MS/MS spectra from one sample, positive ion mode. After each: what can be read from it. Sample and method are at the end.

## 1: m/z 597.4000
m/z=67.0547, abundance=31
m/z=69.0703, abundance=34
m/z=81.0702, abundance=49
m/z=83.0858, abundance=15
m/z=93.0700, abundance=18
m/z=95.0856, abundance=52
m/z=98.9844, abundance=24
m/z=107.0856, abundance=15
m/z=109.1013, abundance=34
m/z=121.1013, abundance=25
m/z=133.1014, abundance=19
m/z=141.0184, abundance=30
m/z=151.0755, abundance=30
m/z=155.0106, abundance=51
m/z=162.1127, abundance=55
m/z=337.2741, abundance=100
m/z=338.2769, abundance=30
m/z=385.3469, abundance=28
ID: Ion formula C33H57O9+; adduct and structure open. Another ion of the same compound would help confirm this. (p = 0.94). Retention time: 4.8 min.
Peak assignments: m/z 67.0547 C5H7+; m/z 69.0703 C5H9+; m/z 81.0702 C6H9+; m/z 83.0858 C6H11+; m/z 93.0700 C7H9+; m/z 95.0856 C7H11+; m/z 107.0856 C8H11+; m/z 109.1013 C8H13+; m/z 121.1013 C9H13+; m/z 133.1014 C10H13+; m/z 141.0184 C6H5O4+; m/z 151.0755 C9H11O2+; m/z 337.2741 C21H37O3+; m/z 385.3469 C27H45O+

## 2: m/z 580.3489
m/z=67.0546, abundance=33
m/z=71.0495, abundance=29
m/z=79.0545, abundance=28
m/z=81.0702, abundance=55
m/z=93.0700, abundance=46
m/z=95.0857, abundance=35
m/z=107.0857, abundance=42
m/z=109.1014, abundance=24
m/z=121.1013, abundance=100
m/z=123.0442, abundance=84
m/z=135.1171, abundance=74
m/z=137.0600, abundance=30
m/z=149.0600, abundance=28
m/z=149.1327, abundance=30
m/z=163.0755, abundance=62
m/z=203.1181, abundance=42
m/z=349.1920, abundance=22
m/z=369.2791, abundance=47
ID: Likely formula C31H46O9 ([M+NH4]+, ion C31H50NO9+). (p = 0.96). Retention time: 4.8 min.
Peak assignments: m/z 67.0546 C5H7+; m/z 71.0495 C4H7O+; m/z 79.0545 C6H7+; m/z 81.0702 C6H9+; m/z 93.0700 C7H9+; m/z 95.0857 C7H11+; m/z 107.0857 C8H11+; m/z 109.1014 C8H13+; m/z 121.1013 C9H13+; m/z 123.0442 C7H7O2+; m/z 135.1171 C10H15+; m/z 137.0600 C8H9O2+; m/z 149.0600 C9H9O2+; m/z 149.1327 C11H17+; m/z 163.0755 C10H11O2+; m/z 369.2791 C25H37O2+

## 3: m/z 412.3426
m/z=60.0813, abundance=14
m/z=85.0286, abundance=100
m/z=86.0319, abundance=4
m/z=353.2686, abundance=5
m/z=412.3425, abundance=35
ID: Lipid: CAR 17:1 (C24H45NO4, [M+H]+). Retention time: 5.2 min.
Peak assignments: m/z 60.0813 C3H10N+; m/z 85.0286 C4H5O2+; m/z 353.2686 C21H37O4+ loss of C3H9N; m/z 412.3425 precursor

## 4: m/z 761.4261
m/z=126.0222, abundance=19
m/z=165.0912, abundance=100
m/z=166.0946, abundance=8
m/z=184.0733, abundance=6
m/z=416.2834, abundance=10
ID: No annotation. Retention time: 4.8 min.

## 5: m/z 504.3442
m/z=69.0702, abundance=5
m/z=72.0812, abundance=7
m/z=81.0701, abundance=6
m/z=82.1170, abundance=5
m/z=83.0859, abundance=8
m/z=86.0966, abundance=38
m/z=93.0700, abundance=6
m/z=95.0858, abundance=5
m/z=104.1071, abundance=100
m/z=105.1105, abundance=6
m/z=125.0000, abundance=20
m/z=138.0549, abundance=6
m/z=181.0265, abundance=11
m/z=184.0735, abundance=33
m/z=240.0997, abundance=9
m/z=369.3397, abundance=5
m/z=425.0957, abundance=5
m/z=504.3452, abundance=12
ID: Likely formula C26H50NO6P ([M+H]+, ion C26H51NO6P+). Likely class: Glycerophospholipids. (p = 0.90). Retention time: 5.1 min.
Peak assignments: m/z 69.0702 C5H9+; m/z 72.0812 C4H10N+; m/z 81.0701 C6H9+; m/z 83.0859 C6H11+; m/z 86.0966 C5H12N+; m/z 93.0700 C7H9+; m/z 95.0858 C7H11+; m/z 104.1071 C5H14NO+; m/z 125.0000 C2H6O4P+; m/z 138.0549 C7H8NO2+; m/z 181.0265 C5H10O5P+; m/z 184.0735 C5H15NO4P+; m/z 240.0997 C8H19NO5P+; m/z 504.3452 precursor

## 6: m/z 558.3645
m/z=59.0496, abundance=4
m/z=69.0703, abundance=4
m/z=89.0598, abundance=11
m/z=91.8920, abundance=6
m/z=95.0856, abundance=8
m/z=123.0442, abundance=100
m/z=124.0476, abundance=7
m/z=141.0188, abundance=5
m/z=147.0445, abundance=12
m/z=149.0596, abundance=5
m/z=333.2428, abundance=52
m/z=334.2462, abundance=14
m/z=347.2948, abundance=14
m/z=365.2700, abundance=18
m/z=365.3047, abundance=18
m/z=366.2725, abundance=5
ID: Likely formula C29H48O9 ([M+NH4]+, ion C29H52NO9+). (p = 0.97). Retention time: 5.0 min.
Peak assignments: m/z 59.0496 C3H7O+; m/z 69.0703 C5H9+; m/z 89.0598 C4H9O2+; m/z 95.0856 C7H11+; m/z 123.0442 C7H7O2+; m/z 141.0188 C6H5O4+; m/z 147.0445 C9H7O2+; m/z 149.0596 C9H9O2+; m/z 333.2428 C21H33O3+; m/z 347.2948 C23H39O2+; m/z 365.2700 C22H37O4+; m/z 365.3047 C23H41O3+

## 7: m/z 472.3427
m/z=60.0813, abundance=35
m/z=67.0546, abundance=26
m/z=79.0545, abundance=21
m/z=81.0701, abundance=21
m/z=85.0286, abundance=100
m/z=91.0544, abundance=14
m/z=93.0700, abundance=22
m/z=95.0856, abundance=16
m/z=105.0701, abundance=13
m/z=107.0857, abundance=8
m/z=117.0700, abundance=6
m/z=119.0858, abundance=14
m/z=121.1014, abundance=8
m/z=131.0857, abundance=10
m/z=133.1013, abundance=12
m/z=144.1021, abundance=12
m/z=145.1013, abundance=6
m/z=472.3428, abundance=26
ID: Ion formula C29H46NO4+; adduct and structure open. Likely class: Fatty Acyls. (p = 1.00). Retention time: 5.1 min.
Peak assignments: m/z 60.0813 C3H10N+; m/z 67.0546 C5H7+; m/z 79.0545 C6H7+; m/z 81.0701 C6H9+; m/z 85.0286 C4H5O2+; m/z 91.0544 C7H7+; m/z 93.0700 C7H9+; m/z 95.0856 C7H11+; m/z 105.0701 C8H9+; m/z 107.0857 C8H11+; m/z 117.0700 C9H9+; m/z 119.0858 C9H11+; m/z 121.1014 C9H13+; m/z 131.0857 C10H11+; m/z 133.1013 C10H13+; m/z 144.1021 C7H14NO2+; m/z 145.1013 C11H13+; m/z 472.3428 precursor

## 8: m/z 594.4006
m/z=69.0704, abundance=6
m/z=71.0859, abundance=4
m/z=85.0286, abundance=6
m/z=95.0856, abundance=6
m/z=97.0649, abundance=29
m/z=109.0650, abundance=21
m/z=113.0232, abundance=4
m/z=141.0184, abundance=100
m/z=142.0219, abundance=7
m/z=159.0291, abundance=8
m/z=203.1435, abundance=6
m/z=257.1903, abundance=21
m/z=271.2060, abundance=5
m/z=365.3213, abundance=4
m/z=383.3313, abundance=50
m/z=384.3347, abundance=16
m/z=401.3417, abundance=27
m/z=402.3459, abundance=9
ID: Likely formula C33H52O8 ([M+NH4]+, ion C33H56NO8+). Likely class: Steroids and steroid derivatives. (p = 0.98). Retention time: 5.0 min.
Peak assignments: m/z 69.0704 C5H9+; m/z 71.0859 C5H11+; m/z 85.0286 C4H5O2+; m/z 95.0856 C7H11+; m/z 97.0649 C6H9O+; m/z 109.0650 C7H9O+; m/z 113.0232 C5H5O3+; m/z 141.0184 C6H5O4+; m/z 159.0291 C6H7O5+; m/z 203.1435 C14H19O+; m/z 257.1903 C18H25O+; m/z 271.2060 C19H27O+; m/z 365.3213 C27H41+; m/z 383.3313 C27H43O+; m/z 401.3417 C27H45O2+

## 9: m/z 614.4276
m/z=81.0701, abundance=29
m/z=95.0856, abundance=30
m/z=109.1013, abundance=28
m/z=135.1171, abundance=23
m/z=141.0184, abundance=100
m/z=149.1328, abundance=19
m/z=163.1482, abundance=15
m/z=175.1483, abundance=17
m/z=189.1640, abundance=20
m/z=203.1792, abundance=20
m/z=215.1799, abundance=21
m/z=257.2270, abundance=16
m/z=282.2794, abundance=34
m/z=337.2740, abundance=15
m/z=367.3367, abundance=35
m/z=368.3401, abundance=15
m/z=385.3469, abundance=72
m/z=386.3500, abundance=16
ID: Ion formula C33H60NO9+; adduct and structure open. Likely class: Steroids and steroid derivatives. (p = 0.99). Retention time: 4.7 min.
Peak assignments: m/z 81.0701 C6H9+; m/z 95.0856 C7H11+; m/z 109.1013 C8H13+; m/z 135.1171 C10H15+; m/z 141.0184 C6H5O4+; m/z 149.1328 C11H17+; m/z 163.1482 C12H19+; m/z 175.1483 C13H19+; m/z 189.1640 C14H21+; m/z 203.1792 C15H23+; m/z 215.1799 C16H23+; m/z 257.2270 C19H29+; m/z 282.2794 C18H36NO+; m/z 337.2740 C21H37O3+; m/z 385.3469 C27H45O+

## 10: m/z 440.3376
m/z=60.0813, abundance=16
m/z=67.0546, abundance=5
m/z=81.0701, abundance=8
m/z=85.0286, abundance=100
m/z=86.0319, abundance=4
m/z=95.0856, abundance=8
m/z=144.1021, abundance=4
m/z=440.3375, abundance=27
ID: CAR 18:2;O, C25H45NO5, [M+H]+; acylcarnitine by its class-specific fragments. Retention time: 4.7 min.
Peak assignments: m/z 60.0813 C3H10N+; m/z 67.0546 C5H7+; m/z 81.0701 C6H9+; m/z 85.0286 C4H5O2+; m/z 95.0856 C7H11+; m/z 144.1021 C7H14NO2+; m/z 440.3375 precursor

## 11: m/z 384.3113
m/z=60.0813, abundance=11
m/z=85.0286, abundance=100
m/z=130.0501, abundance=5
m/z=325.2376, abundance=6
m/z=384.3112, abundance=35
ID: CAR 15:1, C22H41NO4, [M+H]+; acylcarnitine by its class-specific fragments. Retention time: 4.8 min.
Peak assignments: m/z 60.0813 C3H10N+; m/z 85.0286 C4H5O2+; m/z 130.0501 C5H8NO3+; m/z 325.2376 C19H33O4+ loss of C3H9N; m/z 384.3112 precursor

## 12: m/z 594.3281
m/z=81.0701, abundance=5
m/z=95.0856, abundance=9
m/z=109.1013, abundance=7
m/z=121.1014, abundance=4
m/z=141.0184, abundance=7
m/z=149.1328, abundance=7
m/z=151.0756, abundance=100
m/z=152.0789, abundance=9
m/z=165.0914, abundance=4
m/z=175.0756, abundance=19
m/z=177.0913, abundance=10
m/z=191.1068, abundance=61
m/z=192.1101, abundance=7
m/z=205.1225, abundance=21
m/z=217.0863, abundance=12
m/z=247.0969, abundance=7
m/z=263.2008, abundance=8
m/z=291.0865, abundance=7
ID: Likely formula C31H44O10 ([M+NH4]+, ion C31H48NO10+). (p = 0.98). Retention time: 4.6 min.
Peak assignments: m/z 81.0701 C6H9+; m/z 95.0856 C7H11+; m/z 109.1013 C8H13+; m/z 121.1014 C9H13+; m/z 141.0184 C6H5O4+; m/z 149.1328 C11H17+; m/z 151.0756 C9H11O2+; m/z 165.0914 C10H13O2+; m/z 175.0756 C11H11O2+; m/z 177.0913 C11H13O2+; m/z 191.1068 C12H15O2+; m/z 205.1225 C13H17O2+; m/z 217.0863 C13H13O3+; m/z 247.0969 C14H15O4+; m/z 263.2008 C17H27O2+; m/z 291.0865 C15H15O6+

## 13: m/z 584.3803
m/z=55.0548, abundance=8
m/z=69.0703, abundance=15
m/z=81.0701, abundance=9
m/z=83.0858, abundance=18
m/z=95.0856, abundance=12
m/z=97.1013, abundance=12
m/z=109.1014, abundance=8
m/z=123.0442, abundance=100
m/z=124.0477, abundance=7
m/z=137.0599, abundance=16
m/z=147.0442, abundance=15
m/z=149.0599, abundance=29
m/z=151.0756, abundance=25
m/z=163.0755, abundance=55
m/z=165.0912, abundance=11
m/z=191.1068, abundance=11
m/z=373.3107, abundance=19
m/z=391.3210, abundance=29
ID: Likely formula C31H50O9 ([M+NH4]+, ion C31H54NO9+). (p = 0.98). Retention time: 5.2 min.
Peak assignments: m/z 55.0548 C4H7+; m/z 69.0703 C5H9+; m/z 81.0701 C6H9+; m/z 83.0858 C6H11+; m/z 95.0856 C7H11+; m/z 97.1013 C7H13+; m/z 109.1014 C8H13+; m/z 123.0442 C7H7O2+; m/z 137.0599 C8H9O2+; m/z 147.0442 C9H7O2+; m/z 149.0599 C9H9O2+; m/z 151.0756 C9H11O2+; m/z 163.0755 C10H11O2+; m/z 165.0912 C10H13O2+; m/z 191.1068 C12H15O2+; m/z 373.3107 C25H41O2+; m/z 391.3210 C25H43O3+

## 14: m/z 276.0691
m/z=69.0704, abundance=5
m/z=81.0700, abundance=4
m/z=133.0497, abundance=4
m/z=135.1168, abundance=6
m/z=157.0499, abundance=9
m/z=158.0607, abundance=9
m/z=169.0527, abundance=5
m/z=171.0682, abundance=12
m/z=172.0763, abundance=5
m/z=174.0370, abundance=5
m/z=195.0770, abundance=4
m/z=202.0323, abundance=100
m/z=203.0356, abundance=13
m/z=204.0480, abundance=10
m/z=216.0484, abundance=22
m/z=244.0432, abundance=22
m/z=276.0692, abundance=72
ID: Ion formula C14H14NO3S+; adduct and structure open. (p = 0.99). Retention time: 4.9 min.
Peak assignments: m/z 69.0704 C5H9+; m/z 81.0700 C6H9+; m/z 158.0607 C10H8NO+; m/z 171.0682 C11H9NO+•; m/z 172.0763 C11H10NO+; m/z 174.0370 C10H8NS+; m/z 202.0323 C11H8NOS+ loss of C3H6O2; m/z 204.0480 C11H10NOS+ loss of C3H4O2; m/z 216.0484 C12H10NOS+ loss of C2H4O2; m/z 244.0432 C13H10NO2S+ loss of CH4O; m/z 276.0692 precursor

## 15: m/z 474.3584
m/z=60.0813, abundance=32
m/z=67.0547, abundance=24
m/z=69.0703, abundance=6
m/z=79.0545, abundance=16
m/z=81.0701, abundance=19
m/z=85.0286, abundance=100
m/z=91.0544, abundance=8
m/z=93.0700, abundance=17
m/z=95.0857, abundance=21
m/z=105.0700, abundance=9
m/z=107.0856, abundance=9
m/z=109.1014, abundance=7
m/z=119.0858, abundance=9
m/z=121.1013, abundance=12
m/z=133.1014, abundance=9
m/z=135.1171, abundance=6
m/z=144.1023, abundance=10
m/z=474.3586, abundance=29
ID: Ion formula C29H48NO4+; adduct and structure open. Likely class: Fatty Acyls. (p = 1.00). Retention time: 5.3 min.
Peak assignments: m/z 60.0813 C3H10N+; m/z 67.0547 C5H7+; m/z 69.0703 C5H9+; m/z 79.0545 C6H7+; m/z 81.0701 C6H9+; m/z 85.0286 C4H5O2+; m/z 91.0544 C7H7+; m/z 93.0700 C7H9+; m/z 95.0857 C7H11+; m/z 105.0700 C8H9+; m/z 107.0856 C8H11+; m/z 109.1014 C8H13+; m/z 119.0858 C9H11+; m/z 121.1013 C9H13+; m/z 133.1014 C10H13+; m/z 135.1171 C10H15+; m/z 144.1023 C7H14NO2+; m/z 474.3586 precursor

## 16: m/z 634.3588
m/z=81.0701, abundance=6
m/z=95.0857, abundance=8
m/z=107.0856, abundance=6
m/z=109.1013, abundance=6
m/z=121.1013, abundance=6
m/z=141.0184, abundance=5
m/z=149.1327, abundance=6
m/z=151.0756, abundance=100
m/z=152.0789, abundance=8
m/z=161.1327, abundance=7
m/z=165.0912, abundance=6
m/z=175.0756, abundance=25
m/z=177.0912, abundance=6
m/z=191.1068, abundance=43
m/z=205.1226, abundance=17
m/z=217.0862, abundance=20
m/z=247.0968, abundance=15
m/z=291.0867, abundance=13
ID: Likely formula C34H48O10 ([M+NH4]+, ion C34H52NO10+). (p = 0.98). Retention time: 5.1 min.
Peak assignments: m/z 81.0701 C6H9+; m/z 95.0857 C7H11+; m/z 107.0856 C8H11+; m/z 109.1013 C8H13+; m/z 121.1013 C9H13+; m/z 141.0184 C6H5O4+; m/z 149.1327 C11H17+; m/z 151.0756 C9H11O2+; m/z 161.1327 C12H17+; m/z 165.0912 C10H13O2+; m/z 175.0756 C11H11O2+; m/z 177.0912 C11H13O2+; m/z 191.1068 C12H15O2+; m/z 205.1226 C13H17O2+; m/z 217.0862 C13H13O3+; m/z 247.0968 C14H15O4+; m/z 291.0867 C15H15O6+

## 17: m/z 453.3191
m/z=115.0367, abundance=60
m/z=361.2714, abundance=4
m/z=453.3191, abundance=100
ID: Likely formula C24H46O6 ([M+Na]+, ion C24H46NaO6+). (p = 0.95). Retention time: 5.4 min.
Peak assignments: m/z 115.0367 C3H8NaO3+; m/z 361.2714 C21H38NaO3+ loss of C3H8O3; m/z 453.3191 precursor

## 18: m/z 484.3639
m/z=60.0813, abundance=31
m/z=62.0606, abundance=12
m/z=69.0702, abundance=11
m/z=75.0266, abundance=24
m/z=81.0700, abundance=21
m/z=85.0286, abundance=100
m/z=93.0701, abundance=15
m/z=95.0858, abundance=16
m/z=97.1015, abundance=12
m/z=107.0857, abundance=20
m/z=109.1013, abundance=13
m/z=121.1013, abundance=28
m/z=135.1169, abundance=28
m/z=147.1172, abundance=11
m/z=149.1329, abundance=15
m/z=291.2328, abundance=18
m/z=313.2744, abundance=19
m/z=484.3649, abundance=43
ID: [M+H]+ of CAR 20:2;O2, C27H49NO6 (rule-based lipid annotation). Retention time: 4.9 min.
Peak assignments: m/z 60.0813 C3H10N+; m/z 62.0606 C2H8NO+; m/z 69.0702 C5H9+; m/z 81.0700 C6H9+; m/z 85.0286 C4H5O2+; m/z 93.0701 C7H9+; m/z 95.0858 C7H11+; m/z 97.1015 C7H13+; m/z 107.0857 C8H11+; m/z 109.1013 C8H13+; m/z 121.1013 C9H13+; m/z 135.1169 C10H15+; m/z 147.1172 C11H15+; m/z 149.1329 C11H17+; m/z 291.2328 C19H31O2+; m/z 313.2744 C19H37O3+; m/z 484.3649 precursor

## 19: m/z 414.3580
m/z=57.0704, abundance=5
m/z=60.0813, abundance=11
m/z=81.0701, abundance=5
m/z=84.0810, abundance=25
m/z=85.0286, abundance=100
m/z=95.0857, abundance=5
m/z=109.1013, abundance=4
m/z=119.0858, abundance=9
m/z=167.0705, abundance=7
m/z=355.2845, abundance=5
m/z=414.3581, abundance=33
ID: Lipid: CAR 17:0 (C24H47NO4, [M+H]+). Retention time: 5.4 min.
Peak assignments: m/z 57.0704 C4H9+; m/z 60.0813 C3H10N+; m/z 81.0701 C6H9+; m/z 84.0810 C5H10N+; m/z 85.0286 C4H5O2+; m/z 95.0857 C7H11+; m/z 109.1013 C8H13+; m/z 119.0858 C9H11+; m/z 167.0705 C9H11O3+; m/z 355.2845 C21H39O4+ loss of C3H9N; m/z 414.3581 precursor

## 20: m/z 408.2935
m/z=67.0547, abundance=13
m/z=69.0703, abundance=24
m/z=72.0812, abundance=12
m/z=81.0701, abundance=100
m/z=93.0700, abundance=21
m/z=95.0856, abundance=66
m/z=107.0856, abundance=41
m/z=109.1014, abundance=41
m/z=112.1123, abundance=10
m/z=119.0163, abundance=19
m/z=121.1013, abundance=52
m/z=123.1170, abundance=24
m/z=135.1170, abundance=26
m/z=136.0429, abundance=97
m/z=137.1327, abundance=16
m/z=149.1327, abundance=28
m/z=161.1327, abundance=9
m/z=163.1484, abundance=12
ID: Likely formula C24H41NO2S ([M+H]+, ion C24H42NO2S+). Likely class: Prenol lipids. (p = 0.97). Retention time: 5.4 min.
Structure candidates for C24H41NO2S [M+H]+, most likely first: COC(=O)C(N)CSCC=C(C)CCC=C(C)CCC=C(C)CCC=C(C)C (0.37); COC(=O)C(CS)NCC=C(C)CCC=C(C)CCC=C(C)CCC=C(C)C (0.04); COC(=O)C(N)CSC(C=C(C)CCC=C(C)C)CC=C(C)CCC=C(C)C (0.03); other (0.56)
Peak assignments: m/z 67.0547 C5H7+; m/z 69.0703 C5H9+; m/z 72.0812 C4H10N+; m/z 81.0701 C6H9+; m/z 93.0700 C7H9+; m/z 95.0856 C7H11+; m/z 107.0856 C8H11+; m/z 109.1014 C8H13+; m/z 112.1123 C7H14N+; m/z 119.0163 C4H7O2S+; m/z 121.1013 C9H13+; m/z 123.1170 C9H15+; m/z 135.1170 C10H15+; m/z 136.0429 C4H10NO2S+; m/z 137.1327 C10H17+; m/z 149.1327 C11H17+; m/z 161.1327 C12H17+; m/z 163.1484 C12H19+

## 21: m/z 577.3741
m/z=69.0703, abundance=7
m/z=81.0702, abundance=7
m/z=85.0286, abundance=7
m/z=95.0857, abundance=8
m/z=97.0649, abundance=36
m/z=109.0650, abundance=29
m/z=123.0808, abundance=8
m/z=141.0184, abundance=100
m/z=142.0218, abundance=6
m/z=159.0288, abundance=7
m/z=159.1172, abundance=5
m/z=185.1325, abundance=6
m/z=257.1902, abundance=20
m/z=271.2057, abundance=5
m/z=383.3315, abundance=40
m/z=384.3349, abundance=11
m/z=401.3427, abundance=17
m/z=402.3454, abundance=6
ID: Likely formula C33H52O8 ([M+H]+, ion C33H53O8+). Likely class: Steroids and steroid derivatives. (p = 0.92). Retention time: 5.0 min.
Peak assignments: m/z 69.0703 C5H9+; m/z 81.0702 C6H9+; m/z 85.0286 C4H5O2+; m/z 95.0857 C7H11+; m/z 97.0649 C6H9O+; m/z 109.0650 C7H9O+; m/z 123.0808 C8H11O+; m/z 141.0184 C6H5O4+; m/z 159.0288 C6H7O5+; m/z 159.1172 C12H15+; m/z 185.1325 C14H17+; m/z 257.1902 C18H25O+; m/z 271.2057 C19H27O+; m/z 383.3315 C27H43O+; m/z 401.3427 C27H45O2+

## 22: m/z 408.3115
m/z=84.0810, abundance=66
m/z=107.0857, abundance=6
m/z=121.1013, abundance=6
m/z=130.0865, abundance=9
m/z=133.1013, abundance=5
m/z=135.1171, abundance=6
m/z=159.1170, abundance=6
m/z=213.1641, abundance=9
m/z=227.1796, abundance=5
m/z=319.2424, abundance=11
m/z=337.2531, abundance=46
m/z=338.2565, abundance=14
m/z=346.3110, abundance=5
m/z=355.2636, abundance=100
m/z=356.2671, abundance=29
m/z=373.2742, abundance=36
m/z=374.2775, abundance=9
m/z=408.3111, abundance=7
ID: Ion formula C24H42NO4+; adduct and structure open. Likely class: Steroids and steroid derivatives. (p = 1.00). Retention time: 4.8 min.
Peak assignments: m/z 107.0857 C8H11+; m/z 121.1013 C9H13+; m/z 133.1013 C10H13+; m/z 135.1171 C10H15+; m/z 159.1170 C12H15+; m/z 213.1641 C16H21+; m/z 319.2424 C24H31+ loss of H11NO4; m/z 337.2531 C24H33O+ loss of H9NO3; m/z 346.3110 C23H40NO+ loss of CH2O3; m/z 355.2636 C24H35O2+ loss of 2 H2O + NH3; m/z 373.2742 C24H37O3+ loss of H2O + NH3; m/z 408.3111 precursor

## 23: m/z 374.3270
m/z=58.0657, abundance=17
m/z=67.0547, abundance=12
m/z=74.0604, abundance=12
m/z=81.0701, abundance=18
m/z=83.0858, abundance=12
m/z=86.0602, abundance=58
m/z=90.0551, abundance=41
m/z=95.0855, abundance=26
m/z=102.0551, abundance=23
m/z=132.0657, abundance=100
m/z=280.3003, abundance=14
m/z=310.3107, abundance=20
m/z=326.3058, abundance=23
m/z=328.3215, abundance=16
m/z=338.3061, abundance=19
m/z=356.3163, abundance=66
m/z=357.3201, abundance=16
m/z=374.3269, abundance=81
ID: Likely formula C21H43NO4 ([M+H]+, ion C21H44NO4+). Likely class: Carboxylic acids and derivatives. (p = 0.97). Retention time: 5.0 min.
Structure candidates for C21H43NO4 [M+H]+, most likely first: CCCCCCCCCCCCCCCC(O)C(CO)NC(C)C(=O)O (in silico) (0.20); other (0.80)
Peak assignments: m/z 58.0657 C3H8N+; m/z 67.0547 C5H7+; m/z 74.0604 C3H8NO+; m/z 81.0701 C6H9+; m/z 83.0858 C6H11+; m/z 86.0602 C4H8NO+; m/z 90.0551 C3H8NO2+; m/z 95.0855 C7H11+; m/z 102.0551 C4H8NO2+; m/z 132.0657 C5H10NO3+; m/z 280.3003 C19H38N+ loss of C2H6O4; m/z 310.3107 C20H40NO+ loss of CH2O2 + H2O; m/z 326.3058 C20H40NO2+ loss of CH4O2; m/z 328.3215 C20H42NO2+ loss of CH2O2; m/z 338.3061 C21H40NO2+ loss of 2 H2O; m/z 356.3163 C21H42NO3+ loss of H2O; m/z 374.3269 precursor

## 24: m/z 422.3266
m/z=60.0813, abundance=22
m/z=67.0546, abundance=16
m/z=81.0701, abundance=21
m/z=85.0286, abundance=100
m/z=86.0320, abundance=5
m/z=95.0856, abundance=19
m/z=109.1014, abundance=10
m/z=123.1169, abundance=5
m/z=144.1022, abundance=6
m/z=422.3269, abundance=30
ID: Level 3: CAR 18:3 | C25H43NO4 | [M+H]+. Retention time: 4.9 min.
Peak assignments: m/z 60.0813 C3H10N+; m/z 67.0546 C5H7+; m/z 81.0701 C6H9+; m/z 85.0286 C4H5O2+; m/z 95.0856 C7H11+; m/z 109.1014 C8H13+; m/z 123.1169 C9H15+; m/z 144.1022 C7H14NO2+; m/z 422.3269 precursor

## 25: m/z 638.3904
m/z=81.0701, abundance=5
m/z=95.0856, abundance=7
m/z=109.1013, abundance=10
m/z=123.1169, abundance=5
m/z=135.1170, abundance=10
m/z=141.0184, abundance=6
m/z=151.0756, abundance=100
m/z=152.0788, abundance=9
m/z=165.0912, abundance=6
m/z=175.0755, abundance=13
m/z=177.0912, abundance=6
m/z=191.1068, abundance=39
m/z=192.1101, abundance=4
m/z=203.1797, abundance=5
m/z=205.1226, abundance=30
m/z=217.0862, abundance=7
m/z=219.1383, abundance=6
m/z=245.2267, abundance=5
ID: Likely formula C34H52O10 ([M+NH4]+, ion C34H56NO10+). Likely class: Prenol lipids. (p = 0.98). Retention time: 4.6 min.
Peak assignments: m/z 81.0701 C6H9+; m/z 95.0856 C7H11+; m/z 109.1013 C8H13+; m/z 123.1169 C9H15+; m/z 135.1170 C10H15+; m/z 141.0184 C6H5O4+; m/z 151.0756 C9H11O2+; m/z 165.0912 C10H13O2+; m/z 175.0755 C11H11O2+; m/z 177.0912 C11H13O2+; m/z 191.1068 C12H15O2+; m/z 203.1797 C15H23+; m/z 205.1226 C13H17O2+; m/z 217.0862 C13H13O3+; m/z 219.1383 C14H19O2+; m/z 245.2267 C18H29+

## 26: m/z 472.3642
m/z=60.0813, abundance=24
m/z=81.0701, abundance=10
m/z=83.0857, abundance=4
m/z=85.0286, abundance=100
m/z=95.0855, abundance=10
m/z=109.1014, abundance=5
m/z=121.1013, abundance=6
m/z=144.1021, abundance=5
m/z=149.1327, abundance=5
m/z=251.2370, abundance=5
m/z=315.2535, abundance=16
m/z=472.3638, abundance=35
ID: Level 3: CAR 19:1;O2 | C26H49NO6 | [M+H]+. Retention time: 5.0 min.
Peak assignments: m/z 60.0813 C3H10N+; m/z 81.0701 C6H9+; m/z 83.0857 C6H11+; m/z 85.0286 C4H5O2+; m/z 95.0855 C7H11+; m/z 109.1014 C8H13+; m/z 121.1013 C9H13+; m/z 144.1021 C7H14NO2+; m/z 149.1327 C11H17+; m/z 251.2370 C17H31O+; m/z 315.2535 C18H35O4+; m/z 472.3638 precursor

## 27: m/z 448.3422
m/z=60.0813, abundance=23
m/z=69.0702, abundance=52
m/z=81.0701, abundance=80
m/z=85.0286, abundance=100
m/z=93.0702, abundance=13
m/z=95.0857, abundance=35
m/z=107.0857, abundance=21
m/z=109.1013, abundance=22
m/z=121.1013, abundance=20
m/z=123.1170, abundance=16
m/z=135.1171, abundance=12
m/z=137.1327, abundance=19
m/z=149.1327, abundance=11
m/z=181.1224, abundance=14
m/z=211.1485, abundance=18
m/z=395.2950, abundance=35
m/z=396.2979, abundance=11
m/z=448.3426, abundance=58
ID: Ion formula C27H46NO4+; adduct and structure open. Likely class: Fatty Acyls. (p = 1.00). Retention time: 5.1 min.
Peak assignments: m/z 60.0813 C3H10N+; m/z 69.0702 C5H9+; m/z 81.0701 C6H9+; m/z 85.0286 C4H5O2+; m/z 93.0702 C7H9+; m/z 95.0857 C7H11+; m/z 107.0857 C8H11+; m/z 109.1013 C8H13+; m/z 121.1013 C9H13+; m/z 123.1170 C9H15+; m/z 135.1171 C10H15+; m/z 137.1327 C10H17+; m/z 149.1327 C11H17+; m/z 181.1224 C11H17O2+; m/z 211.1485 C16H19+; m/z 395.2950 C27H39O2+ loss of 2 H2O + NH3; m/z 448.3426 precursor

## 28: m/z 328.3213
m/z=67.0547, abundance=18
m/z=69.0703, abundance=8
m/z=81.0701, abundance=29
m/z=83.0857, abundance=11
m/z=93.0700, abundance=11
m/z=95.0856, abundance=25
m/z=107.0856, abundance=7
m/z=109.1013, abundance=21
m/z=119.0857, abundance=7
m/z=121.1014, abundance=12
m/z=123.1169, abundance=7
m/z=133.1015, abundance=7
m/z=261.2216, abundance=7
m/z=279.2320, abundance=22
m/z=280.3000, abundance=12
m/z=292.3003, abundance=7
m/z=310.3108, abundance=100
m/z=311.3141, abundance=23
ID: Likely formula C20H41NO2 ([M+H]+, ion C20H42NO2+). (p = 0.99). Retention time: 5.2 min.
Peak assignments: m/z 67.0547 C5H7+; m/z 69.0703 C5H9+; m/z 81.0701 C6H9+; m/z 83.0857 C6H11+; m/z 93.0700 C7H9+; m/z 95.0856 C7H11+; m/z 107.0856 C8H11+; m/z 109.1013 C8H13+; m/z 119.0857 C9H11+; m/z 121.1014 C9H13+; m/z 123.1169 C9H15+; m/z 133.1015 C10H13+; m/z 280.3000 C19H38N+ loss of CH4O2; m/z 292.3003 C20H38N+ loss of 2 H2O; m/z 310.3108 C20H40NO+ loss of H2O

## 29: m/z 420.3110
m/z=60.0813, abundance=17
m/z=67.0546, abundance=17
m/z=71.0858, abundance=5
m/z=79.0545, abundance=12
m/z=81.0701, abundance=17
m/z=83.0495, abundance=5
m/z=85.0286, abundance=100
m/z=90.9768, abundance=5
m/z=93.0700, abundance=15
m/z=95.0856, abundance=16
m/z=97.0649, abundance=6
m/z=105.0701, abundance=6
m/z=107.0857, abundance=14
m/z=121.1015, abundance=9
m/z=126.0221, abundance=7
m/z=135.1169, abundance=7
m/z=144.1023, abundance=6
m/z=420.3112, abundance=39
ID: Ion formula C25H42NO4+; adduct and structure open. Likely class: Fatty Acyls. (p = 1.00). Retention time: 4.7 min.
Peak assignments: m/z 60.0813 C3H10N+; m/z 67.0546 C5H7+; m/z 71.0858 C5H11+; m/z 79.0545 C6H7+; m/z 81.0701 C6H9+; m/z 83.0495 C5H7O+; m/z 85.0286 C4H5O2+; m/z 93.0700 C7H9+; m/z 95.0856 C7H11+; m/z 97.0649 C6H9O+; m/z 105.0701 C8H9+; m/z 107.0857 C8H11+; m/z 121.1015 C9H13+; m/z 135.1169 C10H15+; m/z 144.1023 C7H14NO2+; m/z 420.3112 precursor

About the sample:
Sample origin: Mus musculus
Instrument: Q Exactive
Preparation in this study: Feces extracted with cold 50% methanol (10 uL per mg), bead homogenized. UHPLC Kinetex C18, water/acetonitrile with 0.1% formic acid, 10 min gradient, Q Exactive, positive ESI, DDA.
Material: feces
Method: C18 positive mode DDA Q Exactive
Study: Maternal Infant Mouse Antibiotics
Tags: antibiotics, milk
Repository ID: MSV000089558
